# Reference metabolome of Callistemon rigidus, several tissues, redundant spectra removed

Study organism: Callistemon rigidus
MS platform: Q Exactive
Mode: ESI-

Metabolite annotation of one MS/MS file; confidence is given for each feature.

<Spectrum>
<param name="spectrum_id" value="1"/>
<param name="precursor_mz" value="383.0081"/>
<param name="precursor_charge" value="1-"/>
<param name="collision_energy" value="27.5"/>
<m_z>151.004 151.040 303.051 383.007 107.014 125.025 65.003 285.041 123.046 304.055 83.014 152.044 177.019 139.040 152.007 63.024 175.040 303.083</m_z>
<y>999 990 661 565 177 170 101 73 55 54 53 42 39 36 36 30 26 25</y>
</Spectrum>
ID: Likely formula C15H12O10S ([M-H]-, ion C15H11O10S-). Class: Flavonoids. Confidence 0.97.
Structure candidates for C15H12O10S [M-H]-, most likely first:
- 7% O=C1CC(c2cc(O)c(O)c(OS(=O)(=O)O)c2)Oc2cc(O)cc(O)c21 (in silico)
- 3% O=C1CC(c2cc(O)c(OS(=O)(=O)O)c(O)c2)Oc2cc(O)cc(O)c21 (in silico)
- 90% not listed
Peaks:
- m/z 383.007 C15H11O10S- (precursor)
- m/z 303.051 C15H11O7- loss of SO3
- m/z 285.041 C15H9O6- loss of H2O4S
- m/z 151.040 C8H7O3-
- m/z 125.025 C6H5O3-
- m/z 123.046 C7H7O2-
- m/z 83.014 C4H3O2-
- m/z 65.003 C4HO-

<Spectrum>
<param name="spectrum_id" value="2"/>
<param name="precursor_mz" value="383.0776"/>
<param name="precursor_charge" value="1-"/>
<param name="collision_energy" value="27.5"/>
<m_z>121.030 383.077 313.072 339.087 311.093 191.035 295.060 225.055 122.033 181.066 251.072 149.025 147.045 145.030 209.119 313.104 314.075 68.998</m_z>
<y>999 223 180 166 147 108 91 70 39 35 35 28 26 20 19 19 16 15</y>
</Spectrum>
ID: Likely formula C20H16O8 ([M-H]-, ion C20H15O8-). Confidence 0.96.
Structure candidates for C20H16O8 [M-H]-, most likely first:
- 34% O=C1OCCOC(=O)c2ccc(cc2)C(=O)OCCOC(=O)c2ccc1cc2
- 15% O=C1OCCOC(=O)c2ccccc2C(=O)OCCOC(=O)c2ccccc21
- 9% O=C1OCCOC(=O)c2cccc(c2)C(=O)OCCOC(=O)c2cccc1c2
- 42% not listed
Peaks:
- m/z 383.077 C20H15O8- (precursor)
- m/z 339.087 C19H15O6- loss of CO2
- m/z 313.072 C17H13O6- loss of C3H2O2
- m/z 311.093 C18H15O5- loss of C2O3
- m/z 225.055 C14H9O3-
- m/z 191.035 C10H7O4-
- m/z 121.030 C7H5O2-

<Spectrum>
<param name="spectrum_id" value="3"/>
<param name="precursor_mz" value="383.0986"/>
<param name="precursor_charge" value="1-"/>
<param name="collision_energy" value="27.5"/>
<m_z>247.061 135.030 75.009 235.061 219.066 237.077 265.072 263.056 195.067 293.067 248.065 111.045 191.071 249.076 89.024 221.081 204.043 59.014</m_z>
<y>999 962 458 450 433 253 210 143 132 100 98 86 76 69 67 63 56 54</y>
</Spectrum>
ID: Tentative composition C17H19O10-. Confidence 0.84.
Peaks:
- m/z 293.067 C14H13O7- loss of C3H6O3
- m/z 265.072 C13H13O6-
- m/z 263.056 C13H11O6-
- m/z 249.076 C13H13O5-
- m/z 247.061 C13H11O5-
- m/z 237.077 C12H13O5-
- m/z 235.061 C12H11O5-
- m/z 221.081 C12H13O4-
- m/z 219.066 C12H11O4-
- m/z 195.067 C10H11O4-
- m/z 191.071 C11H11O3-
- m/z 135.030 C4H7O5-
- m/z 111.045 C6H7O2-
- m/z 89.024 C3H5O3-
- m/z 75.009 C2H3O3-
- m/z 59.014 C2H3O2-

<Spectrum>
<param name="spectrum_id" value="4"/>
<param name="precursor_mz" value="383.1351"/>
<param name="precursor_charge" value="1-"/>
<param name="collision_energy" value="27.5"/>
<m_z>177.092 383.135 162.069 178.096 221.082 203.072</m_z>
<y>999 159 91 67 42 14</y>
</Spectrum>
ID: Likely formula C18H24O9 ([M-H]-, ion C18H23O9-). Confidence 0.99.
Peaks:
- m/z 383.135 C18H23O9- (precursor)
- m/z 221.082 C12H13O4-
- m/z 177.092 C11H13O2-

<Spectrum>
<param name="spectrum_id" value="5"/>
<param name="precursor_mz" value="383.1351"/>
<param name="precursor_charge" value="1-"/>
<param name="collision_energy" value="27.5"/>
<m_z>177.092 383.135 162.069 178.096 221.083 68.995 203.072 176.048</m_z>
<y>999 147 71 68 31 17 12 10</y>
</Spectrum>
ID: Likely formula C18H24O9 ([M-H]-, ion C18H23O9-). Confidence 0.99.
Peaks:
- m/z 383.135 C18H23O9- (precursor)
- m/z 177.092 C11H13O2-

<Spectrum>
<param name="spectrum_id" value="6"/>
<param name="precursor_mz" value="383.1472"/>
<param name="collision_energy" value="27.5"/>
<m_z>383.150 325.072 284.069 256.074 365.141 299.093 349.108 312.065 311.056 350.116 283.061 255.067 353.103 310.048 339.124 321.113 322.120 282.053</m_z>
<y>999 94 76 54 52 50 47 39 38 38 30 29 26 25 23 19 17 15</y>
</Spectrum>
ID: Unknown.

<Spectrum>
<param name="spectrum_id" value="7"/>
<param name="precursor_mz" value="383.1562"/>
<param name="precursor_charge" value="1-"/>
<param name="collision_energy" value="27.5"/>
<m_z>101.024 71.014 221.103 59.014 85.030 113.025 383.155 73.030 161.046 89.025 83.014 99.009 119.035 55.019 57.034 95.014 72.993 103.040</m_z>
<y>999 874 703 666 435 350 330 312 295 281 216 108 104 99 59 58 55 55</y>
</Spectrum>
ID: Ion formula C15H27O11-; adduct and structure open. Confidence 1.00.
Peaks:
- m/z 383.155 C15H27O11- (precursor)
- m/z 221.103 C9H17O6-
- m/z 161.046 C6H9O5-
- m/z 119.035 C4H7O4-
- m/z 113.025 C5H5O3-
- m/z 103.040 C4H7O3-
- m/z 101.024 C4H5O3-
- m/z 99.009 C4H3O3-
- m/z 95.014 C5H3O2-
- m/z 89.025 C3H5O3-
- m/z 85.030 C4H5O2-
- m/z 83.014 C4H3O2-
- m/z 73.030 C3H5O2-
- m/z 72.993 C2HO3-
- m/z 71.014 C3H3O2-
- m/z 59.014 C2H3O2-
- m/z 57.034 C3H5O-
- m/z 55.019 C3H3O-

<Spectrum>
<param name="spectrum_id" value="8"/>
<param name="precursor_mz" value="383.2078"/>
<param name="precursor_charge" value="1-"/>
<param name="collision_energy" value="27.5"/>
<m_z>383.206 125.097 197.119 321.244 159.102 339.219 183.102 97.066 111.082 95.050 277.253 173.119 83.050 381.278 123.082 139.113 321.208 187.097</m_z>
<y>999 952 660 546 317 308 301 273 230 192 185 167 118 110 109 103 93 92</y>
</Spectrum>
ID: Ion formula C20H31O7-; adduct and structure open. Confidence 0.96.
Peaks:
- m/z 383.206 C20H31O7- (precursor)
- m/z 339.219 C19H31O5- loss of CO2
- m/z 321.208 C19H29O4- loss of CH2O3
- m/z 197.119 C11H17O3-
- m/z 187.097 C9H15O4-
- m/z 183.102 C10H15O3-
- m/z 173.119 C9H17O3-
- m/z 159.102 C8H15O3-
- m/z 139.113 C9H15O-
- m/z 125.097 C8H13O-
- m/z 123.082 C8H11O-
- m/z 111.082 C7H11O-
- m/z 97.066 C6H9O-
- m/z 95.050 C6H7O-
- m/z 83.050 C5H7O-

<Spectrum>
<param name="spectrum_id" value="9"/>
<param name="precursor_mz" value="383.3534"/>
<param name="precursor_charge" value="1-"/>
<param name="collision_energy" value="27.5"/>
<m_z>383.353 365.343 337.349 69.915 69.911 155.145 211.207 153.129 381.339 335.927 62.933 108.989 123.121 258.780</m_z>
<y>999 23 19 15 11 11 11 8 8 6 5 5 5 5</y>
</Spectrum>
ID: Ion formula C24H47O3-; adduct and structure open. Class: Fatty Acyls. Confidence 0.99.
Peaks:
- m/z 383.353 C24H47O3- (precursor)
- m/z 365.343 C24H45O2- loss of H2O
- m/z 337.349 C23H45O- loss of CH2O2
- m/z 211.207 C14H27O-
- m/z 155.145 C10H19O-
- m/z 153.129 C10H17O-

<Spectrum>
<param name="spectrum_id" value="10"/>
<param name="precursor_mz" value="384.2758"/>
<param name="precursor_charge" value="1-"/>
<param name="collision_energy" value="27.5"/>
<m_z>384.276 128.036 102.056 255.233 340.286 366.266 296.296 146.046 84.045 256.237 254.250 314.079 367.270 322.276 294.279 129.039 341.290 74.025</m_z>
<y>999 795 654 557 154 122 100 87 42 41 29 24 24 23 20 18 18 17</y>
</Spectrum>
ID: Ion formula C21H38NO5-; adduct and structure open. Class: Carboxylic acids and derivatives. Confidence 1.00.
Peaks:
- m/z 384.276 C21H38NO5- (precursor)
- m/z 366.266 C21H36NO4- loss of H2O
- m/z 340.286 C20H38NO3- loss of CO2
- m/z 296.296 C19H38NO- loss of C2O4
- m/z 255.233 C16H31O2-
- m/z 146.046 C5H8NO4-
- m/z 128.036 C5H6NO3-
- m/z 102.056 C4H8NO2-
- m/z 84.045 C4H6NO-

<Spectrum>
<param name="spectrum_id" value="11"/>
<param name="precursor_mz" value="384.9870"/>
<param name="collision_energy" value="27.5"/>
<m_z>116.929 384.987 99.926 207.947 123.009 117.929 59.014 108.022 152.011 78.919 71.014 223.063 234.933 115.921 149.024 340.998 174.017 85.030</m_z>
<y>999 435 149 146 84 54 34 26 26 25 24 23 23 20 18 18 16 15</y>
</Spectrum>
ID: Unassigned.

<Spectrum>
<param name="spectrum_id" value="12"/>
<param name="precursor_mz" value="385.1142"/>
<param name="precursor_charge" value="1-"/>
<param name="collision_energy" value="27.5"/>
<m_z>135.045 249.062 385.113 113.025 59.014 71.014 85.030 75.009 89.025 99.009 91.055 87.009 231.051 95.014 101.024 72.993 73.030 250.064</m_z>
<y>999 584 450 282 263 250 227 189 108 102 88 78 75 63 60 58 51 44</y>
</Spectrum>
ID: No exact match. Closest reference: 6-(3-benzoyloxy-2-hydroxypropoxy)-3,4,5-trihydroxyoxane-2-carboxylic acid, O=C(OCC(O)COC1OC(C(=O)O)C(O)C(O)C1O)c1ccccc1 ([M-H]- 371.0984), shifted by +14.0157 (+CH2). (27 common, 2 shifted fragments) So [M-H]- of C17H22O10. Suggests one more CH2 (methylated form or homolog).
Peaks:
- m/z 385.113 C17H21O10- (precursor)
- m/z 249.062 C9H13O8-
- m/z 231.051 C9H11O7-
- m/z 135.045 C8H7O2-
- m/z 113.025 C5H5O3-
- m/z 101.024 C4H5O3-
- m/z 99.009 C4H3O3-
- m/z 95.014 C5H3O2-
- m/z 89.025 C3H5O3-
- m/z 87.009 C3H3O3-
- m/z 85.030 C4H5O2-
- m/z 75.009 C2H3O3-
- m/z 73.030 C3H5O2-
- m/z 72.993 C2HO3-
- m/z 71.014 C3H3O2-
- m/z 59.014 C2H3O2-

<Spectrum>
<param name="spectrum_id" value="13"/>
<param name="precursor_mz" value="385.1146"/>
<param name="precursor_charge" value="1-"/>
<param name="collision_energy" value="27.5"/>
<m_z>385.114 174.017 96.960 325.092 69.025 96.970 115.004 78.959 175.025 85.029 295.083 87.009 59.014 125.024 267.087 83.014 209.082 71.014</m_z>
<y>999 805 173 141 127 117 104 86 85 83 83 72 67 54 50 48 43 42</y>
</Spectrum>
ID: Ion formula C17H21O10-; adduct and structure open. Confidence 0.95.
Peaks:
- m/z 385.114 C17H21O10- (precursor)
- m/z 325.092 C15H17O8- loss of C2H4O2
- m/z 295.083 C14H15O7- loss of C3H6O3
- m/z 267.087 C13H15O6-
- m/z 209.082 C11H13O4-
- m/z 175.025 C6H7O6-
- m/z 174.017 C6H6O6-•
- m/z 125.024 C6H5O3-
- m/z 115.004 C4H3O4-
- m/z 87.009 C3H3O3-
- m/z 85.029 C4H5O2-
- m/z 83.014 C4H3O2-
- m/z 71.014 C3H3O2-
- m/z 59.014 C2H3O2-

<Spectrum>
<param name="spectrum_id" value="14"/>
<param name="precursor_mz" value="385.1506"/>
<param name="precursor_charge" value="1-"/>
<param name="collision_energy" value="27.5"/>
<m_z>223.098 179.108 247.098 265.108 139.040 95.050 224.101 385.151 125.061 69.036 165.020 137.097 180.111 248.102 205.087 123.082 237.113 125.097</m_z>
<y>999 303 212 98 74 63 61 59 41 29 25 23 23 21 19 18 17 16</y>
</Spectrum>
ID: Level 3: related to the [M-H]- ion of Phloracetophenone 4'-O-glucoside, CC(=O)c1c(O)cc(OC2OC(CO)C(O)C(O)C2O)cc1O, with +C4H8 (+56.0626 Da). (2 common, 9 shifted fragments) So [M-H]- of C18H26O9. The link is tentative.
Peaks:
- m/z 385.151 C18H25O9- (precursor)
- m/z 265.108 C14H17O5-
- m/z 247.098 C14H15O4-
- m/z 237.113 C13H17O4-
- m/z 223.098 C12H15O4-
- m/z 205.087 C12H13O3-
- m/z 179.108 C11H15O2-
- m/z 137.097 C9H13O-
- m/z 95.050 C6H7O-

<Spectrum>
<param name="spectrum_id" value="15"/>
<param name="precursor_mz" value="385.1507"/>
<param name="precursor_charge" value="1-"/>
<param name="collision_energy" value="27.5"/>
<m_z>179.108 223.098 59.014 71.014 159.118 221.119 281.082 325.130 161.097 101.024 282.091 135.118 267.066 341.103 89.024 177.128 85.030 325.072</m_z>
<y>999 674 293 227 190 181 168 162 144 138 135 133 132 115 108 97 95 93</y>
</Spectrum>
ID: Ion formula C18H25O9-; adduct and structure open. Confidence 0.98.
Peaks:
- m/z 325.130 C16H21O7- loss of C2H4O2
- m/z 282.091 C17H14O4-•
- m/z 281.082 C17H13O4-
- m/z 267.066 C16H11O4-
- m/z 223.098 C12H15O4-
- m/z 221.119 C13H17O3-
- m/z 179.108 C11H15O2-
- m/z 177.128 C12H17O-
- m/z 161.097 C11H13O-
- m/z 159.118 C12H15-
- m/z 135.118 C10H15-
- m/z 101.024 C4H5O3-
- m/z 89.024 C3H5O3-
- m/z 85.030 C4H5O2-
- m/z 71.014 C3H3O2-
- m/z 59.014 C2H3O2-

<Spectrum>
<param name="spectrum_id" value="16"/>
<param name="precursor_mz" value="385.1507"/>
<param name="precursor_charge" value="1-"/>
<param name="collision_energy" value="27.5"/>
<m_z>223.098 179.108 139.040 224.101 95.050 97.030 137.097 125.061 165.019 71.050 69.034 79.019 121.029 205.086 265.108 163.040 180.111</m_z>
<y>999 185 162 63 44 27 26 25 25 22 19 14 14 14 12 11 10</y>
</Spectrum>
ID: Likely formula C18H26O9 ([M-H]-, ion C18H25O9-). Confidence 0.98.
Peaks:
- m/z 223.098 C12H15O4-
- m/z 179.108 C11H15O2-
- m/z 139.040 C7H7O3-
- m/z 95.050 C6H7O-

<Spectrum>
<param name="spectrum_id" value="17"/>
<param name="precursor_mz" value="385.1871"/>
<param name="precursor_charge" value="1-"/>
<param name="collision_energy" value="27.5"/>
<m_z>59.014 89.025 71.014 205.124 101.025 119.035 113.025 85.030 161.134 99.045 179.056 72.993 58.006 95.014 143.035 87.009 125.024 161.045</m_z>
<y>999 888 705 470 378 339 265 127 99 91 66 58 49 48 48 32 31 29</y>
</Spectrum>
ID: Likely formula C19H30O8 ([M-H]-, ion C19H29O8-). Confidence 0.98.
Peaks:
- m/z 205.124 C13H17O2-
- m/z 179.056 C6H11O6-
- m/z 161.134 C12H17-
- m/z 143.035 C6H7O4-
- m/z 119.035 C4H7O4-
- m/z 113.025 C5H5O3-
- m/z 101.025 C4H5O3-
- m/z 99.045 C5H7O2-
- m/z 95.014 C5H3O2-
- m/z 89.025 C3H5O3-
- m/z 85.030 C4H5O2-
- m/z 72.993 C2HO3-
- m/z 71.014 C3H3O2-
- m/z 59.014 C2H3O2-

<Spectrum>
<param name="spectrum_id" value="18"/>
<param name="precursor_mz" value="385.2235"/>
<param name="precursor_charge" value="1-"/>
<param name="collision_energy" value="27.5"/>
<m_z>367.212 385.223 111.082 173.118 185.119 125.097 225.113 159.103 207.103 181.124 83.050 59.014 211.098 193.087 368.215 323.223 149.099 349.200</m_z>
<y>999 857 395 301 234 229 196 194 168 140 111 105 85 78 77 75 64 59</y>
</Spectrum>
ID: Likely formula C20H34O7 ([M-H]-, ion C20H33O7-). Confidence 0.99.
Peaks:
- m/z 385.223 C20H33O7- (precursor)
- m/z 367.212 C20H31O6- loss of H2O
- m/z 323.223 C19H31O4- loss of CH2O3
- m/z 225.113 C12H17O4-
- m/z 211.098 C11H15O4-
- m/z 207.103 C12H15O3-
- m/z 193.087 C11H13O3-
- m/z 185.119 C10H17O3-
- m/z 181.124 C11H17O2-
- m/z 173.118 C9H17O3-
- m/z 159.103 C8H15O3-
- m/z 125.097 C8H13O-
- m/z 111.082 C7H11O-
- m/z 83.050 C5H7O-
- m/z 59.014 C2H3O2-

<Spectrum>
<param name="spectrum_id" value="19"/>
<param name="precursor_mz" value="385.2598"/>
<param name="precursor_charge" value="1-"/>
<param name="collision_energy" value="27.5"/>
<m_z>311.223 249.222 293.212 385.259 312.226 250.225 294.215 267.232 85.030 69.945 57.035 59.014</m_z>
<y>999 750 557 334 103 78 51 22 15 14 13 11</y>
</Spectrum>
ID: Ion formula C21H37O6-; adduct and structure open. Class: Fatty Acyls. Confidence 1.00.
Peaks:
- m/z 385.259 C21H37O6- (precursor)
- m/z 311.223 C18H31O4- loss of C3H6O2
- m/z 293.212 C18H29O3- loss of C3H8O3
- m/z 249.222 C17H29O-

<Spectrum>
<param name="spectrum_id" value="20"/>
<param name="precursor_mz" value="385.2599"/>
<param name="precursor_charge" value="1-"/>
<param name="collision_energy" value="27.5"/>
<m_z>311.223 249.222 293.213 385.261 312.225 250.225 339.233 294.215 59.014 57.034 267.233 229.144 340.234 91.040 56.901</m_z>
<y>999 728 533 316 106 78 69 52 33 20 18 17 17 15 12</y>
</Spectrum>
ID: Ion formula C21H37O6-; adduct and structure open. Class: Fatty Acyls. Confidence 1.00.
Peaks:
- m/z 385.261 C21H37O6- (precursor)
- m/z 311.223 C18H31O4- loss of C3H6O2
- m/z 293.213 C18H29O3- loss of C3H8O3
- m/z 249.222 C17H29O-
